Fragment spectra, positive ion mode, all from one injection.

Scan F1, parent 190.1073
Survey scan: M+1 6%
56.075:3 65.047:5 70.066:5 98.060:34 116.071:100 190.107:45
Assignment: Composition C8H16NO4+; not identified further. Class: Carboxylic acids and derivatives. Eluted at 18.3 min. CE 35.
Assigned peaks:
70.066 = C4H8N+
98.060 = C5H8NO+ loss of C3H8O3
116.071 = C5H10NO2+ loss of C3H6O2
190.107 = precursor

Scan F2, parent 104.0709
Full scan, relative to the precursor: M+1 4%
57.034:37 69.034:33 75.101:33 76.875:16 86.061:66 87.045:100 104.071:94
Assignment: C4H10NO2+; most likely C4H9NO2 as [M+H]+. No structure assigned. Eluted at 18.3 min. CE 35.
Possible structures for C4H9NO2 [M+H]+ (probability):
36% gamma-Aminobutyric acid, NCCCC(=O)O
64% not listed
Assigned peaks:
57.034 = C3H5O+ loss of CH5NO
69.034 = C4H5O+ loss of H2O + NH3
86.061 = C4H8NO+ loss of H2O
87.045 = C4H7O2+ loss of NH3
104.071 = precursor

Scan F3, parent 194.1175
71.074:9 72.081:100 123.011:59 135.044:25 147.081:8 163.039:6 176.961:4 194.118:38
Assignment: Composition C11H16NO2+; not identified further. Eluted at 18.1 min. CE 35.
Assigned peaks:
72.081 = C4H10N+
135.044 = C8H7O2+ loss of C3H9N
147.081 = C10H11O+ loss of CH5NO
194.118 = precursor

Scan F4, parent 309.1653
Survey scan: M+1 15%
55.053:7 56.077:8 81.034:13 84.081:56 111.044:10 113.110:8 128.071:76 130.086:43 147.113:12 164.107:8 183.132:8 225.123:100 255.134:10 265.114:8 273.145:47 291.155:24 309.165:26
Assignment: C12H24N2O7, [M+H]+: fructosyl-lysine or an isomer (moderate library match). NC(CCCCNCC(=O)C(O)C(O)C(O)CO)C(=O)O. Compound class: Carboxylic acids and derivatives. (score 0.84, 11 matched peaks). Eluted at 18.2 min. CE 35.
Assigned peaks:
81.034 = C5H5O+
84.081 = C5H10N+
111.044 = C6H7O2+
128.071 = C6H10NO2+
130.086 = C6H12NO2+
147.113 = C6H15N2O2+
164.107 = C10H14NO+
225.123 = C11H17N2O3+ loss of CH8O4
255.134 = C12H19N2O4+ loss of 3 H2O
273.145 = C12H21N2O5+ loss of 2 H2O
291.155 = C12H23N2O6+ loss of H2O
309.165 = precursor

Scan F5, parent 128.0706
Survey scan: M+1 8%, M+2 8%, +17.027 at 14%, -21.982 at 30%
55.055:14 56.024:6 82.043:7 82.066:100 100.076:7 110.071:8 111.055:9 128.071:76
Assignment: Composition C6H10NO2+; not identified further. Eluted at 18.2 min. CE 35.
Possible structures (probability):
17% O=C(O)C1=NCCCC1 as [M+H]+
7% Isoguvacine, O=C(O)C1=CCNCC1 as [M+H]+
4% O=C(O)C1CCC(O)CN1 as [M+H-H2O]+
4% 4-Methylene-proline, C=C1CNC(C(=O)O)C1 as [M+H]+
68% not listed
Assigned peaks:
55.055 = C4H7+ loss of C2H3NO2
82.066 = C5H8N+ loss of CH2O2
100.076 = C5H10NO+ loss of CO
128.071 = precursor

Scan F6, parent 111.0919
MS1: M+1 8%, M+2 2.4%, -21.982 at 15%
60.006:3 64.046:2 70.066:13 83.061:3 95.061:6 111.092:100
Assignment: Composition C6H11N2+; not identified further. Eluted at 18.2 min. CE 35.
Assigned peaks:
70.066 = C4H8N+ loss of C2H3N
83.061 = C4H7N2+ loss of C2H4
95.061 = C5H7N2+ loss of CH4
111.092 = precursor

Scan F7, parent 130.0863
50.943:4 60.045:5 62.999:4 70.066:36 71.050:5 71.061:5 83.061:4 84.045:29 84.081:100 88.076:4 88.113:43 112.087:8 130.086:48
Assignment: C6H12NO2+; most likely C6H11NO2 as [M+H]+. No structure assigned. Class: Carboxylic acids and derivatives. Eluted at 18.0 min. CE 35.
Possible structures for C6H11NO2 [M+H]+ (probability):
29% Pipecolic acid, O=C(O)C1CCCCN1
71% not listed
Assigned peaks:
60.045 = C2H6NO+ loss of C4H6O
70.066 = C4H8N+ loss of C2H4O2
71.050 = C4H7O+ loss of C2H5NO
84.045 = C4H6NO+ loss of C2H6O
84.081 = C5H10N+ loss of CH2O2
88.076 = C4H10NO+ loss of C2H2O
130.086 = precursor

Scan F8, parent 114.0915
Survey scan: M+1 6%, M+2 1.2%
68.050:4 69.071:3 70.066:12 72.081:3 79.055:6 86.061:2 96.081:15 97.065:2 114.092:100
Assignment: Composition C6H12NO+; not identified further. Eluted at 18.2 min. CE 35.
Assigned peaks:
68.050 = C4H6N+ loss of C2H6O
69.071 = C5H9+ loss of CH3NO
70.066 = C4H8N+ loss of C2H4O
72.081 = C4H10N+ loss of C2H2O
79.055 = C6H7+ loss of H2O + NH3
86.061 = C4H8NO+ loss of C2H4
96.081 = C6H10N+ loss of H2O
97.065 = C6H9O+ loss of NH3
114.092 = precursor

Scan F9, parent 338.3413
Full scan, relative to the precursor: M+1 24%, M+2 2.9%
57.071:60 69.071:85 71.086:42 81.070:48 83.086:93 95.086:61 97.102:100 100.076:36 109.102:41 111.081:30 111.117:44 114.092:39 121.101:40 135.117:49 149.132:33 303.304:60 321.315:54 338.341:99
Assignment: Composition C22H44NO+; not identified further. Class: Fatty Acyls. Eluted at 18.3 min. CE 35.
Assigned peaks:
57.071 = C4H9+
69.071 = C5H9+
71.086 = C5H11+
81.070 = C6H9+
83.086 = C6H11+
95.086 = C7H11+
97.102 = C7H13+
100.076 = C5H10NO+
109.102 = C8H13+
111.081 = C7H11O+
111.117 = C8H15+
114.092 = C6H12NO+
121.101 = C9H13+
135.117 = C10H15+
149.132 = C11H17+
303.304 = C22H39+ loss of H2O + NH3
338.341 = precursor

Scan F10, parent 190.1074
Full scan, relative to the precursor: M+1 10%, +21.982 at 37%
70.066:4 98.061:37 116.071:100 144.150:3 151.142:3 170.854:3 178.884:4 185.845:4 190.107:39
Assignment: Composition C8H16NO4+; not identified further. Class: Carboxylic acids and derivatives. Eluted at 18.2 min. CE 35.
Assigned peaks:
70.066 = C4H8N+
98.061 = C5H8NO+ loss of C3H8O3
116.071 = C5H10NO2+ loss of C3H6O2
190.107 = precursor

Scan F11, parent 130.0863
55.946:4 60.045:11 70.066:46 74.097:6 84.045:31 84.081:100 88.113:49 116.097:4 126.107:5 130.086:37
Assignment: C6H12NO2+; most likely C6H11NO2 as [M+H]+. No structure assigned. Class: Carboxylic acids and derivatives. Eluted at 18.2 min. CE 35.
Possible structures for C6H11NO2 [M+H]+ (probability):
29% Pipecolic acid, O=C(O)C1CCCCN1
71% not listed
Assigned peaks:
60.045 = C2H6NO+ loss of C4H6O
70.066 = C4H8N+ loss of C2H4O2
74.097 = C4H12N+ loss of C2O2
84.045 = C4H6NO+ loss of C2H6O
84.081 = C5H10N+ loss of CH2O2
130.086 = precursor

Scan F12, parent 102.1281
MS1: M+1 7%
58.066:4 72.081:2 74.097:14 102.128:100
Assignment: C6H16N+; most likely C6H15N as [M+H]+. No structure assigned. Class: Organonitrogen compounds. Eluted at 18.0 min. CE 35.
Possible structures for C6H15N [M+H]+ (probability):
45% Triethylamine, CCN(CC)CC
55% not listed
Assigned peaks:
58.066 = C3H8N+ loss of C3H8
72.081 = C4H10N+ loss of C2H6
74.097 = C4H12N+ loss of C2H4
102.128 = precursor

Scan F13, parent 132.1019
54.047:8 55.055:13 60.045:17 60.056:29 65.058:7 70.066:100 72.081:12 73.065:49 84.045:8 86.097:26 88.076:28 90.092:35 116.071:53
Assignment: Composition C6H14NO2+; not identified further. Possibly formed in the source. Eluted at 18.1 min. CE 35.
Assigned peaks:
55.055 = C4H7+ loss of C2H7NO2
60.045 = C2H6NO+ loss of C4H8O
70.066 = C4H8N+ loss of C2H6O2
72.081 = C4H10N+ loss of C2H4O2
73.065 = C4H9O+ loss of C2H5NO
84.045 = C4H6NO+ loss of C2H8O
86.097 = C5H12N+ loss of CH2O2
88.076 = C4H10NO+ loss of C2H4O
90.092 = C4H12NO+ loss of C2H2O
116.071 = C5H10NO2+ loss of CH4

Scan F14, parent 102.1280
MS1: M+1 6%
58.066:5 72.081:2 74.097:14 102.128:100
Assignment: C6H16N+; most likely C6H15N as [M+H]+. No structure assigned. Eluted at 18.2 min. CE 35.
Possible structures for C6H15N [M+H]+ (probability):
45% Triethylamine, CCN(CC)CC
55% not listed
Assigned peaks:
58.066 = C3H8N+ loss of C3H8
72.081 = C4H10N+ loss of C2H6
74.097 = C4H12N+ loss of C2H4
102.128 = precursor

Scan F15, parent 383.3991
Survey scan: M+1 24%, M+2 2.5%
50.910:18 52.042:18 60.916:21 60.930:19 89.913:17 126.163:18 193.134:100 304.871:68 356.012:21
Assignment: Unknown. Eluted at 18.3 min. CE 35.

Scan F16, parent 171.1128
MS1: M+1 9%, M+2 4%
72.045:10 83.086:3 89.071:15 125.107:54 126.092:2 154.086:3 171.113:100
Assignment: C8H15N2O2+; most likely C8H14N2O2 as [M+H]+. No structure assigned. Class: Carboxylic acids and derivatives. Eluted at 18.3 min. CE 35.
Assigned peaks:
72.045 = C3H6NO+ loss of C5H9NO
83.086 = C6H11+ loss of C2H4N2O2
89.071 = C3H9N2O+ loss of C5H6O
125.107 = C7H13N2+ loss of CH2O2
126.092 = C7H12NO+ loss of CH3NO
154.086 = C8H12NO2+ loss of NH3
171.113 = precursor

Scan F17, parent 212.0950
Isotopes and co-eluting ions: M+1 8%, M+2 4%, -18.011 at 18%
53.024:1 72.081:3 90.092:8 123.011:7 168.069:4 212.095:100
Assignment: Composition C7H18NO4S+; not identified further. Class: Organic sulfonic acids and derivatives. Eluted at 18.2 min. CE 35.
Assigned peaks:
72.081 = C4H10N+
90.092 = C4H12NO+
123.011 = C3H7O3S+ loss of C4H11NO
168.069 = C5H14NO3S+ loss of C2H4O
212.095 = precursor

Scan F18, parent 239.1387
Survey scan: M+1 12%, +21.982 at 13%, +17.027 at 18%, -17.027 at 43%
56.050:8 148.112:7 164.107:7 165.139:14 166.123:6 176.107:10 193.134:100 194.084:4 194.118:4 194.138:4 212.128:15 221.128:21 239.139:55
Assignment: Composition C12H19N2O3+; not identified further. Class: Carboxylic acids and derivatives. Eluted at 18.2 min. CE 35.
Assigned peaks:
56.050 = C3H6N+
148.112 = C10H14N+ loss of C2H5NO3
164.107 = C10H14NO+ loss of C2H5NO2
165.139 = C10H17N2+ loss of C2H2O3
166.123 = C10H16NO+ loss of C2H3NO2
176.107 = C11H14NO+ loss of CH5NO2
193.134 = C11H17N2O+ loss of CH2O2
194.118 = C11H16NO2+ loss of CH3NO
212.128 = C11H18NO3+ loss of HCN
221.128 = C12H17N2O2+ loss of H2O
239.139 = precursor

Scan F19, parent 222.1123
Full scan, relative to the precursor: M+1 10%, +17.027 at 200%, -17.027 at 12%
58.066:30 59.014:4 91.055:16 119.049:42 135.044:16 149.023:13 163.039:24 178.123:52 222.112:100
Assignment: Composition C12H16NO3+; not identified further. Eluted at 18.1 min. CE 35.
Possible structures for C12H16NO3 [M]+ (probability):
9% C[N+](C)(C)CC(=O)c1ccc(C(=O)O)cc1 (in silico)
7% C[N+](C)(C)C(C(=O)O)C(=O)c1ccccc1 (in silico)
84% not listed
Assigned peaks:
58.066 = C3H8N+
59.014 = C2H3O2+
91.055 = C7H7+
119.049 = C8H7O+
135.044 = C8H7O2+ loss of C4H9NO
149.023 = C8H5O3+ loss of C4H11N
163.039 = C9H7O3+ loss of C3H9N
178.123 = C11H16NO+ loss of CO2
222.112 = precursor

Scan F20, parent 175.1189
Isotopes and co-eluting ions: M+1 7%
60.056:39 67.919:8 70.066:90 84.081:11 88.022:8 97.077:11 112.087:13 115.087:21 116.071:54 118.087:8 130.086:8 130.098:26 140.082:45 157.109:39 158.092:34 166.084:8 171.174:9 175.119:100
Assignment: C6H14N4O2, [M+H]+: Arginine or an isomer (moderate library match). N=C(N)NCCCC(N)C(=O)O. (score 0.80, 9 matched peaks). Eluted at 18.2 min. CE 35.
Assigned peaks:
70.066 = C4H8N+
97.077 = C5H9N2+ loss of CH6N2O2
112.087 = C5H10N3+ loss of CH5NO2
115.087 = C5H11N2O+ loss of CH4N2O
116.071 = C5H10NO2+ loss of CH5N3
130.098 = C5H12N3O+ loss of CH3NO
157.109 = C6H13N4O+ loss of H2O
158.092 = C6H12N3O2+ loss of NH3
175.119 = precursor

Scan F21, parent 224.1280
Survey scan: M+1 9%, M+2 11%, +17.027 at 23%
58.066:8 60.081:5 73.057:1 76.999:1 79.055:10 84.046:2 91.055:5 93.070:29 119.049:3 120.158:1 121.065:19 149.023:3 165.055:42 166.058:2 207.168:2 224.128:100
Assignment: Composition C12H18NO3+; not identified further. Eluted at 18.3 min. CE 35.
Possible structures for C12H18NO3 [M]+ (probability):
10% tyrosine betaine, C[N+](C)(C)C(Cc1ccc(O)cc1)C(=O)O
5% C[N+](C)(C)CC(OC(=O)O)c1ccccc1 (in silico)
85% not listed
Assigned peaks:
58.066 = C3H8N+
60.081 = C3H10N+
79.055 = C6H7+
91.055 = C7H7+
93.070 = C7H9+
119.049 = C8H7O+
121.065 = C8H9O+
165.055 = C9H9O3+ loss of C3H9N
224.128 = precursor

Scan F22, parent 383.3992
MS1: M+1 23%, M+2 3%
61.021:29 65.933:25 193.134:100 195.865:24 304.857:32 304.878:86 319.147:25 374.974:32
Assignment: Not annotated. Eluted at 18.2 min. CE 35.

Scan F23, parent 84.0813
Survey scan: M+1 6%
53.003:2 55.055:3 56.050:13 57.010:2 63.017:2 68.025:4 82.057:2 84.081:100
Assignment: Unassigned. Eluted at 18.0 min. CE 35.

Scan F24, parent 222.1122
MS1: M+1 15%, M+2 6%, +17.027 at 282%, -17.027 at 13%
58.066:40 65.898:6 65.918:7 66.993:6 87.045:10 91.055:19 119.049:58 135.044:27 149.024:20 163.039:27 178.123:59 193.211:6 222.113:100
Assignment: Composition C12H16NO3+; not identified further. Eluted at 18.3 min. CE 35.
Possible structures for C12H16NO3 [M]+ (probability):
9% C[N+](C)(C)CC(=O)c1ccc(C(=O)O)cc1 (in silico)
7% C[N+](C)(C)C(C(=O)O)C(=O)c1ccccc1 (in silico)
84% not listed
Assigned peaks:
58.066 = C3H8N+
87.045 = C4H7O2+
91.055 = C7H7+
119.049 = C8H7O+
135.044 = C8H7O2+ loss of C4H9NO
149.024 = C8H5O3+ loss of C4H11N
163.039 = C9H7O3+ loss of C3H9N
178.123 = C11H16NO+ loss of CO2
222.113 = precursor

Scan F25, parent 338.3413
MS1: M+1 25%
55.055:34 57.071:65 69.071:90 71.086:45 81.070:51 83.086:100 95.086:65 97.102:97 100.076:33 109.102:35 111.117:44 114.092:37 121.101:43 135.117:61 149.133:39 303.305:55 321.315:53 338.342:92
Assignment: Composition C22H44NO+; not identified further. Eluted at 18.2 min. CE 35.
Assigned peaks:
55.055 = C4H7+
57.071 = C4H9+
69.071 = C5H9+
71.086 = C5H11+
81.070 = C6H9+
83.086 = C6H11+
95.086 = C7H11+
97.102 = C7H13+
100.076 = C5H10NO+
109.102 = C8H13+
111.117 = C8H15+
114.092 = C6H12NO+
121.101 = C9H13+
135.117 = C10H15+
149.133 = C11H17+
303.305 = C22H39+ loss of H2O + NH3
321.315 = C22H41O+ loss of NH3
338.342 = precursor

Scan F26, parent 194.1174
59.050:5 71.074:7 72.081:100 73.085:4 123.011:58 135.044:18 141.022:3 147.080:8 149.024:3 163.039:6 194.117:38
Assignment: Composition C11H16NO2+; not identified further. Eluted at 18.3 min. CE 35.
Assigned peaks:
59.050 = C3H7O+
72.081 = C4H10N+
135.044 = C8H7O2+ loss of C3H9N
147.080 = C10H11O+ loss of CH5NO
194.117 = precursor

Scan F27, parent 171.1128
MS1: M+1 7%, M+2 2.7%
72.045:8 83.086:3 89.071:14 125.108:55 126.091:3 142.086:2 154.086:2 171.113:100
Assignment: Composition C8H15N2O2+; not identified further. Eluted at 18.1 min. CE 35.
Assigned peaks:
72.045 = C3H6NO+ loss of C5H9NO
83.086 = C6H11+ loss of C2H4N2O2
89.071 = C3H9N2O+ loss of C5H6O
125.108 = C7H13N2+ loss of CH2O2
126.091 = C7H12NO+ loss of CH3NO
142.086 = C7H12NO2+ loss of CH3N
154.086 = C8H12NO2+ loss of NH3
171.113 = precursor

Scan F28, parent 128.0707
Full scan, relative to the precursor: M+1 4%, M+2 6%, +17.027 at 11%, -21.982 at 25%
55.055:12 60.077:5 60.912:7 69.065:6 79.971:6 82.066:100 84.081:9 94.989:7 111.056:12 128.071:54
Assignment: Composition C6H10NO2+; not identified further. Eluted at 18.0 min. CE 35.
Possible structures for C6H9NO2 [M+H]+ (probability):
7% 2,3,4,5-tetrahydropyridine-2-carboxylic acid, O=C(O)C1CCCC=N1
3% Isoguvacine, O=C(O)C1=CCNCC1
90% not listed
Assigned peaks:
55.055 = C4H7+ loss of C2H3NO2
82.066 = C5H8N+ loss of CH2O2
84.081 = C5H10N+ loss of CO2
128.071 = precursor

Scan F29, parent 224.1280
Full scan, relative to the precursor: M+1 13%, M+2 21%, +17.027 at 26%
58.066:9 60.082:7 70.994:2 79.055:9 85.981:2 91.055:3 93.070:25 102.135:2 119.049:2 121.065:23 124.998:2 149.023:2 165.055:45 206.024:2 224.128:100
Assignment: Composition C12H18NO3+; not identified further. Eluted at 18.2 min. CE 35.
Possible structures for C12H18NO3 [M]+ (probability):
10% tyrosine betaine, C[N+](C)(C)C(Cc1ccc(O)cc1)C(=O)O
5% C[N+](C)(C)CC(OC(=O)O)c1ccccc1 (in silico)
85% not listed
Assigned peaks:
58.066 = C3H8N+
60.082 = C3H10N+
79.055 = C6H7+
91.055 = C7H7+
93.070 = C7H9+
119.049 = C8H7O+
121.065 = C8H9O+
165.055 = C9H9O3+ loss of C3H9N
224.128 = precursor

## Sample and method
Organism or sample type: Bacteroides thetaiotaomicron
Acquired on: Thermo Q-Exactive HF
Sample metadata: strain: ATCC 29148; treatment: 13C-labelled inulin tracer; time: 24 h; material: microbial cells; method: HILIC-HRMS
Data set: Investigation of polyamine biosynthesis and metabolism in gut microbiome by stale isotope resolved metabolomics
